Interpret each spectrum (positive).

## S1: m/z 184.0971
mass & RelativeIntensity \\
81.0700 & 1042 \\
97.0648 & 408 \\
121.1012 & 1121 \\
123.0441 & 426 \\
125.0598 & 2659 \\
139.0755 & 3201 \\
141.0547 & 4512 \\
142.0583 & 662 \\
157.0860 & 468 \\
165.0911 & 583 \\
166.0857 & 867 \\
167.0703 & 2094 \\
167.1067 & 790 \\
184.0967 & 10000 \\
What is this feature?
Ion C9H14NO3+, likely [M+H]+ of C9H13NO3; structure open. Estimated probability 0.92. Eluted at 5.3 min.
Chance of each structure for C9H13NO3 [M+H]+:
  3-Aipta, CC(=O)C1=C(O)C(C(C)C)NC1=O, p=20%
  not listed, p=80%
Assigned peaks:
  81.0700 C6H9+ loss of C3H5NO3
  97.0648 C6H9O+ loss of C3H5NO2
  123.0441 C7H7O2+ loss of C2H7NO
  125.0598 C7H9O2+ loss of C2H5NO
  139.0755 C8H11O2+ loss of CH3NO
  141.0547 C7H9O3+ loss of C2H5N
  157.0860 C8H13O3+ loss of HCN
  166.0857 C9H12NO2+ loss of H2O
  167.0703 C9H11O3+ loss of NH3
  184.0967 C9H14NO3+ precursor

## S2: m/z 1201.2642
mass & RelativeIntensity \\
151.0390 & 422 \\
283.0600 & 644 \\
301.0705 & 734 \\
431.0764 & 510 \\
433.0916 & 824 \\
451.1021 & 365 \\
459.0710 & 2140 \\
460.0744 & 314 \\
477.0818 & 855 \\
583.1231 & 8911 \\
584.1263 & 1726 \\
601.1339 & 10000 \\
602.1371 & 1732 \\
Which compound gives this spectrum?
No confident match or formula. Eluted at 5.3 min.

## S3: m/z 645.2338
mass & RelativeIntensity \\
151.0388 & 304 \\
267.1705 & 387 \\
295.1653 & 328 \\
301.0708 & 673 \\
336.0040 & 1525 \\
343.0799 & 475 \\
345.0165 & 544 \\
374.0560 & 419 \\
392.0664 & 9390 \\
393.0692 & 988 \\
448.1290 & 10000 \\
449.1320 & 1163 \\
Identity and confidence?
Not annotated. Eluted at 5.3 min.

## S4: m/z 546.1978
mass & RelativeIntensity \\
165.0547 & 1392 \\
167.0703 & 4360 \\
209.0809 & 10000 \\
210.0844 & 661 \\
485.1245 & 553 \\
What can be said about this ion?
Unassigned. Eluted at 5.3 min.

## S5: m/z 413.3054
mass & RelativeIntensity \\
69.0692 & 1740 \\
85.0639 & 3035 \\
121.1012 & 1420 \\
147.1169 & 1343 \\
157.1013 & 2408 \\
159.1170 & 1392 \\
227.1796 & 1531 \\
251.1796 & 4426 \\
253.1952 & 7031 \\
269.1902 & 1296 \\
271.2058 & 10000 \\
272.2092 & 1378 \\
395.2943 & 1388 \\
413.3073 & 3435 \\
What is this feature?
Ion formula C27H41O3+; adduct and structure open. Likely class: Steroids and steroid derivatives. Estimated probability 0.99. Eluted at 5.3 min.
Assigned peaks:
  69.0692 C5H9+
  85.0639 C5H9O+
  121.1012 C9H13+
  147.1169 C11H15+
  157.1013 C12H13+
  159.1170 C12H15+
  227.1796 C17H23+ loss of C10H18O3
  251.1796 C19H23+ loss of C8H18O3
  253.1952 C19H25+ loss of C8H16O3
  269.1902 C19H25O+ loss of C8H16O2
  271.2058 C19H27O+ loss of C8H14O2
  395.2943 C27H39O2+ loss of H2O
  413.3073 C27H41O3+ precursor

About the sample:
Source: Alternaria
MS platform: Q Exactive
Study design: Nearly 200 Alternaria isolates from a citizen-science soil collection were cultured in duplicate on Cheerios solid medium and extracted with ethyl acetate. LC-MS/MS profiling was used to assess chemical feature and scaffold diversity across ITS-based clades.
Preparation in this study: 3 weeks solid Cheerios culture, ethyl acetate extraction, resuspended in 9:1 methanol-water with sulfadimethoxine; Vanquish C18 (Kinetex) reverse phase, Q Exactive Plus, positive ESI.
Extract: ethyl acetate
Method: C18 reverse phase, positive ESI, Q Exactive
Material: fungal culture extract
Time: 3 weeks
Dataset: Chemical and Genetic Fungal Diversity
